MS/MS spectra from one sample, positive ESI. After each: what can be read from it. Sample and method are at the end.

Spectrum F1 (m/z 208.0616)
m/z 116.0497   32 = C8H6N+ loss of C2H4O4; 117.0537   5; 134.0609   26 = C8H8NO+ loss of C2H2O3; 144.0445   34 = C9H6NO+ loss of CH2O2 + H2O; 145.0473   5; 162.0553   100 = C9H8NO2+ loss of CH2O2; 163.0593   18.
Result: Likely formula C10H9NO4 ([M+H]+, ion C10H10NO4+). Estimated probability 0.98. Elutes at 1.6 min.
Candidates for C10H9NO4 [M+H]+, with the chance of each: 2-(7-hydroxy-2-oxo-1,3-dihydroindol-3-yl)acetic acid, O=C(O)CC1C(=O)Nc2c(O)cccc21: 0.14 | 2-(6-hydroxy-2-oxo-1,3-dihydroindol-3-yl)acetic acid, O=C(O)CC1C(=O)Nc2cc(O)ccc21: 0.05 | 2-(5-hydroxy-2-oxo-1,3-dihydroindol-3-yl)acetic acid, O=C(O)CC1C(=O)Nc2ccc(O)cc21 (in silico): 0.03 | something else: 0.78

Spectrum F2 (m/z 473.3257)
m/z 97.0645   21 = C6H9O+; 105.0691   18 = C8H9+; 107.0851   26 = C8H11+; 119.0853   40 = C9H11+; 121.0994   33; 131.0866   22 = C10H11+; 133.1015   36; 135.1178   26 = C10H15+; 143.0865   17 = C11H11+; 145.1015   39 = C11H13+; 147.1166   40 = C11H15+; 149.0959   36 = C10H13O+; 149.1340   22; 157.1005   38 = C12H13+; 159.1180   100 = C12H15+; 161.1329   51 = C12H17+; 163.1493   31 = C12H19+; 171.1179   41 = C13H15+; 173.1328   72 = C13H17+; 175.1477   44 = C13H19+; 177.1653   16 = C13H21+; 185.1326   26 = C14H17+; 187.1502   33; 189.1646   24 = C14H21+; 191.1439   23 = C13H19O+; 197.1325   17; 199.1496   59 = C15H19+; 201.1636   31 = C15H21+; 213.1637   24 = C16H21+; 217.1587   23 = C15H21O+; 231.1752   16 = C16H23O+; 261.1836   18; 397.2736   65; 409.3079   19; 437.3038   37 = C29H41O3+ loss of 2 H2O; 455.3162   42 = C29H43O4+ loss of H2O.
Result: Level 3: related to the [M+H]+ ion of a known compound, C=C(C)C1CCC2(C(=O)O)CCC3(C)C(CCC4C5(C)CCC(=O)C(C)(C)C5C(O)CC43C)C12, with +O -CH2 (+1.9793 Da). 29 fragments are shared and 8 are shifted. Ion C29H45O5+, neutral C29H44O5. The formula is firmer than the structure. Elutes at 2.6 min.

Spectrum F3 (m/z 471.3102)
m/z 105.0693   58 = C8H9+; 109.1009   46 = C8H13+; 119.0863   79 = C9H11+; 121.1026   48 = C9H13+; 133.1025   62; 135.1159   46; 145.1024   48 = C11H13+; 147.1176   69 = C11H15+; 149.1332   26 = C11H17+; 157.1010   62 = C12H13+; 159.1191   52; 161.1334   49 = C12H17+; 171.1151   35; 173.1340   100 = C13H17+; 175.1484   69 = C13H19+; 183.1176   30 = C14H15+; 185.1326   51 = C14H17+; 187.1480   64 = C14H19+; 189.1290   52 = C13H17O+; 189.1651   48 = C14H21+; 191.1435   39 = C13H19O+; 197.1326   23 = C15H17+; 199.1488   36 = C15H19+; 201.1666   70; 213.1274   33 = C15H17O+; 213.1662   26; 215.1439   34 = C15H19O+; 217.1593   32 = C15H21O+; 219.1364   32; 225.1620   26; 229.1570   29; 237.1641   29 = C18H21+; 265.1931   38; 407.2911   22; 425.3020   23; 453.2987   34 = C29H41O4+ loss of H2O.
Result: Ion formula C29H43O5+; adduct and structure open. Estimated probability 1.00. Elutes at 2.5 min.

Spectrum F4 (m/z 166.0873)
m/z 91.0534   17 = C7H7+ loss of C2H5NO2; 92.0571   4; 102.0460   4; 103.0541   100 = C8H7+ loss of CH5NO2; 104.0572   12; 118.0683   5; 120.0810   74 = C8H10N+ loss of CH2O2; 121.0845   10.
Result: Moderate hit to Phenylalanine, NC(Cc1ccccc1)C(=O)O; C9H11NO2 as [M+H]+. The formula is firmer than the structure. Elutes at 0.5 min.

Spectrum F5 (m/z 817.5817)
m/z 159.1179   6 = C12H15+; 337.2534   11 = C24H33O+; 355.2641   100 = C24H35O2+; 356.2669   21; 373.2744   49 = C24H37O3+; 374.2773   10.
Result: Ion formula C48H81O10+; adduct and structure open. Estimated probability 1.00. Elutes at 2.4 min.
Candidates for C24H40O5 [2M+H]+, with the chance of each: cholic acid, CC(CCC(=O)O)C1CCC2C3C(O)CC4CC(O)CCC4(C)C3CC(O)C12C: 0.30 | something else: 0.70

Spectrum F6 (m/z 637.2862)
m/z 140.0712   10 = C7H10NO2+; 148.0763   7 = C9H10NO+; 164.0715   21 = C9H10NO2+; 166.0868   28 = C9H12NO2+; 174.0558   5 = C10H8NO2+; 261.1244   6 = C14H17N2O3+; 287.1385   10 = C16H19N2O3+; 297.1230   5 = C17H17N2O3+; 298.1292   4 = C14H20NO6+; 307.1663   11 = C16H23N2O4+; 311.1404   70 = C18H19N2O3+; 312.1450   26; 313.1203   12 = C17H17N2O4+; 313.1542   24 = C18H21N2O3+; 314.1591   6; 337.1188   27 = C19H17N2O4+; 338.1250   15 = C16H20NO7+; 339.1344   30 = C19H19N2O4+; 340.1380   8; 357.1441   7 = C19H21N2O5+; 385.1393   8 = C20H21N2O6+; 452.2176   100 = C25H30N3O5+; 453.2207   29; 478.1974   33 = C26H28N3O6+; 479.2020   20 = C23H31N2O9+; 480.2087   6; 593.2948   6 = C32H41N4O7+ loss of CO2; 619.2746   19 = C33H39N4O8+ loss of H2O; 620.2772   9.
Result: Likely formula C33H40N4O9 ([M+H]+, ion C33H41N4O9+). Estimated probability 0.94. Elutes at 2.0 min.
Candidates for C33H40N4O9 [M+H]+, with the chance of each: CC1=C(CCC(=O)O)C(=Cc2[nH]c(CC3NC(=O)C(C(O)CO)=C3C)c(C)c2CCC(=O)O)N=C1C=C1NC(=O)C(C)=C1CCO (in silico): 0.06 | Cc1c(C=O)[nH]c(Cc2[nH]c3c(c2C)C(=O)C(C(=O)O)C3c2[nH]c(CC3NC(=O)C(CO)C3C)c(C)c2CCC(=O)O)c1CCO (in silico): 0.04 | something else: 0.90

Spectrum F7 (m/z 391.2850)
m/z 93.0696   17 = C7H9+; 95.0853   20 = C7H11+; 105.0694   42 = C8H9+; 107.0848   27 = C8H11+; 109.1007   16 = C8H13+; 119.0857   30 = C9H11+; 121.1004   29 = C9H13+; 131.0864   31 = C10H11+; 133.1010   56; 135.1176   34 = C10H15+; 143.0851   14 = C11H11+; 145.1012   49 = C11H13+; 147.1175   55 = C11H15+; 149.1326   12 = C11H17+; 157.1003   29; 159.1175   85 = C12H15+; 160.1214   16; 161.1334   38 = C12H17+; 173.1329   35 = C13H17+; 175.1489   21 = C13H19+; 177.1278   21 = C12H17O+; 185.1329   31 = C14H17+; 187.1491   28 = C14H19+; 195.1379   12 = C12H19O2+; 199.1490   40 = C15H19+; 201.1639   14 = C15H21+; 207.1386   14 = C13H19O2+; 213.1642   27 = C16H21+; 215.1781   13; 227.1803   16 = C17H23+; 247.1685   13 = C16H23O2+; 255.2118   16 = C19H27+; 319.2408   16 = C24H31+ loss of H8O4; 337.2521   39 = C24H33O+ loss of 3 H2O; 355.2633   100 = C24H35O2+ loss of 2 H2O; 373.2718   18.
Result: Ion formula C24H39O4+; adduct and structure open. Estimated probability 1.00. Elutes at 2.6 min.

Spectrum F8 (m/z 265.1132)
m/z 84.0830   8; 86.0187   4; 95.0612   6 = C5H7N2+; 113.0289   11; 122.0709   100 = C6H8N3+; 123.0744   7; 126.0384   11 = C6H8NS+; 132.0998   5; 136.0455   6; 137.0450   7 = C5H5N4O+; 144.0492   72 = C6H10NOS+; 145.0086   4; 145.0762   4 = C9H9N2+; 146.0432   5; 146.0806   6; 149.0535   5; 157.0397   5 = C9H5N2O+; 162.9961   5; 173.0343   5; 177.1369   4; 181.0956   5; 191.0177   5; 191.1263   4; 220.0628   4; 232.0028   4.
Result: Ion formula C12H17N4OS+; adduct and structure open. Estimated probability 0.98. Elutes at 0.3 min.

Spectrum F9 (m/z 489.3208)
m/z 95.0855   21 = C7H11+; 105.0693   22 = C8H9+; 107.0863   24 = C8H11+; 109.1010   23 = C8H13+; 119.0855   57 = C9H11+; 121.1011   32 = C9H13+; 131.0853   21 = C10H11+; 133.1021   62; 145.1016   66 = C11H13+; 147.1176   50 = C11H15+; 149.0969   28 = C10H13O+; 149.1324   44 = C11H17+; 159.1170   46 = C12H15+; 161.1330   68 = C12H17+; 163.1497   35 = C12H19+; 171.1180   21 = C13H15+; 173.1333   97 = C13H17+; 175.1129   23 = C12H15O+; 175.1486   80 = C13H19+; 177.1293   33; 177.1651   27 = C13H21+; 185.1327   34 = C14H17+; 187.1488   100 = C14H19+; 189.1642   24 = C14H21+; 191.1440   73 = C13H19O+; 193.1595   51 = C13H21O+; 199.1495   42 = C15H19+; 201.1293   21 = C14H17O+; 201.1650   34 = C15H21+; 203.1443   24 = C14H19O+; 205.1587   41 = C14H21O+; 215.1451   23 = C15H19O+; 233.1538   26 = C15H21O2+; 379.3008   21 = C27H39O+; 407.2943   43 = C28H39O2+ loss of CH6O4; 425.3057   25 = C28H41O3+ loss of CH2O2 + H2O.
Result: Ion formula C29H45O6+; adduct and structure open. Estimated probability 0.99. Elutes at 2.6 min.

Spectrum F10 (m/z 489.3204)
m/z 95.0857   22 = C7H11+; 105.0701   41 = C8H9+; 107.0856   35 = C8H11+; 109.0653   18 = C7H9O+; 119.0851   44 = C9H11+; 121.1013   29 = C9H13+; 131.0849   28 = C10H11+; 133.1021   60; 143.0872   28; 145.1025   56 = C11H13+; 147.1184   40; 157.1014   32 = C12H13+; 159.1177   85 = C12H15+; 161.1336   100 = C12H17+; 171.1169   43 = C13H15+; 173.1333   74 = C13H17+; 175.1484   28 = C13H19+; 185.1350   30; 187.1146   28; 187.1487   43 = C14H19+; 189.1289   22 = C13H17O+; 197.1326   24 = C15H17+; 199.1493   47 = C15H19+; 203.1450   26 = C14H19O+; 205.1238   27 = C13H17O2+; 205.1596   29 = C14H21O+; 207.1360   24; 217.1616   21; 229.1605   23 = C16H21O+; 233.1518   25; 245.1563   18; 247.1718   21; 355.2629   20 = C24H35O2+; 371.2598   32 = C24H35O3+; 407.2938   24 = C28H39O2+ loss of CH6O4; 425.3033   26 = C28H41O3+ loss of CH2O2 + H2O.
Result: Likely formula C29H44O6 ([M+H]+, ion C29H45O6+). Estimated probability 0.79. Elutes at 2.3 min.
Candidates for C29H44O6 [M+H]+, with the chance of each: CC1(C)CCC2(C(=O)O)CCC3=C(CCC4C3(C)CCC3C4(C)CC(O)C(O)C3(C)C(=O)O)C2C1: 0.28 | something else: 0.72

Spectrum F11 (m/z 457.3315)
m/z 93.0694   22 = C7H9+; 95.0848   33 = C7H11+; 105.0697   38 = C8H9+; 107.0847   44 = C8H11+; 109.1013   33 = C8H13+; 119.0859   51 = C9H11+; 121.1012   54 = C9H13+; 131.0864   25 = C10H11+; 133.1015   51; 135.1165   33 = C10H15+; 145.1018   57 = C11H13+; 147.1176   76 = C11H15+; 149.1325   40 = C11H17+; 157.1018   28 = C12H13+; 159.1172   54 = C12H15+; 161.1324   78 = C12H17+; 163.1490   56 = C12H19+; 171.1175   44 = C13H15+; 173.1324   100 = C13H17+; 175.1492   91 = C13H19+; 177.1636   29 = C13H21+; 185.1333   50 = C14H17+; 187.1489   92 = C14H19+; 189.1647   76 = C14H21+; 191.1439   27 = C13H19O+; 199.1494   39 = C15H19+; 201.1640   58 = C15H21+; 203.1802   33 = C15H23+; 205.1608   32; 207.1753   24; 217.1591   31 = C15H21O+; 219.1379   25; 227.1811   31; 233.1542   52; 273.1847   32; 439.3195   34 = C29H43O3+ loss of H2O.
Result: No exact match. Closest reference: a known compound, C=C(C)C1CCC2(C(=O)O)CCC3(C)C(CCC4C5(C)CCC(=O)C(C)(C)C5C(O)CC43C)C12 ([M+H]+ 471.3469), shifted by -14.0157 (-CH2). (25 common, 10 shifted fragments) Formula C29H44O4, [M+H]+. Probably one CH2 fewer (demethylated form or lower homolog); the site is not known. The formula is firmer than the structure. Elutes at 2.7 min.

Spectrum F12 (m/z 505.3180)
m/z 95.0856   22 = C7H11+; 105.0699   31 = C8H9+; 107.0855   33 = C8H11+; 119.0858   24 = C9H11+; 121.1013   34 = C9H13+; 131.0858   30 = C10H11+; 133.1012   39; 135.1162   26 = C10H15+; 145.1014   70 = C11H13+; 147.1175   49 = C11H15+; 149.1341   22; 157.1028   48; 159.1180   57 = C12H15+; 161.0959   29 = C11H13O+; 161.1326   33 = C12H17+; 171.1184   41 = C13H15+; 173.1329   100 = C13H17+; 175.1126   24 = C12H15O+; 175.1482   70 = C13H19+; 177.1639   21 = C13H21+; 185.1332   52 = C14H17+; 187.1485   86 = C14H19+; 189.1281   22 = C13H17O+; 189.1647   30 = C14H21+; 191.1420   37; 197.1343   33 = C15H17+; 199.1486   42 = C15H19+; 201.1293   30 = C14H17O+; 201.1645   48 = C15H21+; 203.1428   29 = C14H19O+; 215.1449   23 = C15H19O+; 221.1544   29 = C14H21O2+; 233.1547   29 = C15H21O2+; 245.1525   23 = C16H21O2+; 247.1704   22 = C16H23O2+; 421.3065   22.
Result: Likely formula C29H44O7 ([M+H]+, ion C29H45O7+). Estimated probability 0.75. Elutes at 2.5 min.

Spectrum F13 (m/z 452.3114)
m/z 95.0580   5; 105.0698   8 = C8H9+; 107.0881   7; 110.0709   56 = C5H8N3+; 111.0705   6; 121.1047   7; 123.0455   7 = C7H7O2+; 123.0804   8 = C8H11O+; 128.0676   5; 131.0822   7 = C5H11N2O2+; 133.1051   7; 135.0785   7 = C7H9N3+•; 137.0490   5; 139.1150   5; 145.1020   7 = C11H13+; 149.1389   6; 156.0765   42 = C6H10N3O2+; 157.0870   8 = C8H13O3+; 161.1333   5 = C12H17+; 163.1060   6; 180.1034   6 = C10H14NO2+; 186.1129   7 = C9H16NO3+; 188.0768   6; 193.1242   5; 217.1636   5; 225.1620   6; 255.1371   5; 280.2199   5; 287.2030   5 = C19H27O2+; 406.3054   31 = C23H40N3O3+ loss of CH2O2; 407.3054   9; 408.3152   9; 416.2884   6; 432.2495   8; 434.3022   6 = C24H40N3O4+ loss of H2O; 452.3111   100 = C24H42N3O5+ precursor.
Result: Likely formula C24H41N3O5 ([M+H]+, ion C24H42N3O5+). Estimated probability 0.91. Elutes at 2.2 min.
Candidates for C24H41N3O5 [M+H]+, with the chance of each: O=C(O)CCCCCCCCCCCCCCCCC(=O)NC(Cc1cnc[nH]1)C(=O)O (in silico): 0.14 | O=C(CCCCCCCC1OC1CCCCCCCCO)NC(Cc1cnc[nH]1)C(=O)O (in silico): 0.05 | something else: 0.81

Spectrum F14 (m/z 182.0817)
m/z 77.0326   8; 84.0713   15; 91.0545   100 = C7H7+ loss of C2H5NO3; 92.0602   22; 93.0471   9; 94.0267   8; 94.0415   8; 95.0487   24 = C6H7O+ loss of C3H5NO2; 97.0782   12; 103.0528   12; 104.0467   9; 107.0483   34 = C7H7O+ loss of C2H5NO2; 108.0472   9; 109.0671   15; 110.0715   27; 111.0446   19 = C6H7O2+ loss of C3H5NO; 114.0657   11; 118.0632   10; 119.0501   80 = C8H7O+ loss of CH5NO2; 120.0433   14; 120.0576   16 = C8H8O+•; 123.0450   55 = C7H7O2+ loss of C2H5NO; 123.1070   11; 124.0507   9; 126.0543   9 = C6H8NO2+ loss of C3H4O; 136.0259   8; 136.0771   80 = C8H10NO+ loss of CH2O2; 137.0493   10; 137.0752   12; 138.0659   17; 141.0658   15; 147.0230   10; 154.1458   8; 166.0584   10; 175.1071   10; 182.0819   12 = C9H12NO3+ precursor.
Result: Ion formula C9H12NO3+; adduct and structure open. Estimated probability 1.00. Elutes at 0.4 min.
Candidates for C9H11NO3 [M+H]+, with the chance of each: Tyrosine, NC(Cc1ccc(O)cc1)C(=O)O: 0.30 | 3-Hydroxyphenylalanine, NC(Cc1cccc(O)c1)C(=O)O: 0.06 | o-Tyrosine, NC(Cc1ccccc1O)C(=O)O: 0.05 | something else: 0.59

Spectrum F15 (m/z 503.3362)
m/z 105.0700   21 = C8H9+; 107.0858   35 = C8H11+; 119.0851   52 = C9H11+; 121.1011   26 = C9H13+; 131.0849   23 = C10H11+; 133.1004   32; 135.1180   30 = C10H15+; 143.0857   20; 145.1018   59 = C11H13+; 147.1181   54 = C11H15+; 149.1336   25 = C11H17+; 157.1004   22 = C12H13+; 159.1184   59 = C12H15+; 160.1220   20; 161.1326   54 = C12H17+; 163.1477   20 = C12H19+; 171.1154   23; 173.1329   77 = C13H17+; 175.1479   84 = C13H19+; 185.1309   28; 187.1488   100 = C14H19+; 188.1494   22; 189.1638   34 = C14H21+; 199.1488   41 = C15H19+; 201.1650   76 = C15H21+; 205.1593   25; 213.1660   35; 215.1436   25; 217.1586   37; 219.1392   23 = C14H19O2+; 221.1533   27 = C14H21O2+; 233.1540   66; 247.1696   24 = C16H23O2+; 411.2907   42; 421.3113   24 = C29H41O2+ loss of CH6O4; 439.3192   23 = C29H43O3+ loss of CH2O2 + H2O.
Result: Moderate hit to ilexgeninA, CC1CCC2(C(=O)O)CCC3(C)C(=CCC4C5(C)CCC(O)C(C)(C(=O)O)C5CCC43C)C2C1(C)O; C30H46O6 as [M+H]+. The formula is firmer than the structure. Elutes at 2.7 min.

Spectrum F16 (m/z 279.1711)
m/z 86.0954   5; 91.0543   13 = C7H7+; 93.0699   5 = C7H9+; 103.0544   29 = C8H7+; 110.0701   7; 117.0705   6 = C9H9+; 119.0654   4; 120.0808   100 = C8H10N+; 121.0846   5; 122.0905   5; 131.0493   4 = C9H7O+; 134.0636   5; 134.0984   7; 136.0767   5 = C8H10NO+; 150.1166   4; 162.0793   4; 166.0876   5 = C9H12NO2+; 168.0953   5; 173.1066   5 = C11H13N2+; 174.0897   5; 186.1129   6 = C9H16NO3+ loss of C6H7N; 218.0776   5; 231.1175   5; 235.1027   5; 250.1315   4; 260.1766   5.
Result: Likely formula C15H22N2O3 ([M+H]+, ion C15H23N2O3+). Class: Carboxylic acids and derivatives. Estimated probability 0.99. Elutes at 1.9 min.
Candidates for C15H22N2O3 [M+H]+, with the chance of each: Phenylalanylisoleucine, CCC(C)C(NC(=O)C(N)Cc1ccccc1)C(=O)O: 0.08 | H-Phe-Leu-OH, CC(C)CC(NC(=O)C(N)Cc1ccccc1)C(=O)O: 0.08 | H-Leu-Phe-OH, CC(C)CC(N)C(=O)NC(Cc1ccccc1)C(=O)O: 0.05 | something else: 0.79

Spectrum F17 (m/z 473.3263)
m/z 107.0855   24 = C8H11+; 109.1016   14 = C8H13+; 119.0856   25 = C9H11+; 121.1007   16 = C9H13+; 131.0856   18 = C10H11+; 133.1014   27; 135.1176   30 = C10H15+; 145.1019   42 = C11H13+; 147.1176   31 = C11H15+; 149.0970   76 = C10H13O+; 157.1027   18 = C12H13+; 159.1177   47 = C12H15+; 161.1332   39 = C12H17+; 163.1496   20 = C12H19+; 171.1181   23 = C13H15+; 173.1334   64 = C13H17+; 175.1493   38 = C13H19+; 185.1327   67 = C14H17+; 187.1487   100 = C14H19+; 189.1644   21 = C14H21+; 191.1433   29 = C13H19O+; 193.1594   15 = C13H21O+; 199.1487   41 = C15H19+; 201.1646   35 = C15H21+; 203.1442   15 = C14H19O+; 205.1588   28 = C14H21O+; 217.1597   15 = C15H21O+; 219.1396   17 = C14H19O2+; 227.1803   15 = C17H23+; 231.1386   23 = C15H19O2+; 233.1549   43 = C15H21O2+; 245.1546   19 = C16H21O2+; 247.1688   17 = C16H23O2+; 353.2451   17; 427.3197   20 = C28H43O3+ loss of CH2O2; 437.3034   13 = C29H41O3+ loss of 2 H2O.
Result: Likely formula C29H44O5 ([M+H]+, ion C29H45O5+). Estimated probability 0.91. Elutes at 2.7 min.

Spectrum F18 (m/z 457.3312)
m/z 95.0860   45 = C7H11+; 105.0696   22 = C8H9+; 107.0867   30 = C8H11+; 119.0865   49 = C9H11+; 121.1009   43 = C9H13+; 131.0857   33 = C10H11+; 133.1011   50; 135.1177   25 = C10H15+; 143.0869   21 = C11H11+; 145.1023   42 = C11H13+; 147.1174   44 = C11H15+; 149.0971   29 = C10H13O+; 149.1339   28 = C11H17+; 157.1026   29 = C12H13+; 159.1170   73 = C12H15+; 161.1331   51 = C12H17+; 163.1484   47 = C12H19+; 171.1169   63 = C13H15+; 173.1333   85 = C13H17+; 175.1481   48 = C13H19+; 183.1187   23; 185.1331   55 = C14H17+; 186.1378   21; 187.1478   100 = C14H19+; 188.1517   22; 189.1640   51 = C14H21+; 191.1437   34 = C13H19O+; 199.1479   34 = C15H19+; 201.1648   50 = C15H21+; 205.1602   30 = C14H21O+; 213.1640   23 = C16H21+; 215.1410   21; 227.1828   22; 233.1552   47 = C15H21O2+; 393.3121   29; 439.3211   22 = C29H43O3+ loss of H2O.
Result: Ion formula C29H45O4+; adduct and structure open. Estimated probability 1.00. Elutes at 2.7 min.

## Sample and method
Organism or sample type: Mus musculus
Acquired on: impact
Genotype: ApoE knockout
Material: feces
Data set: ApoE-Knockout Mice Hypoxia Antibiotics
Keywords: Fecal, Mouse, Hypoxia
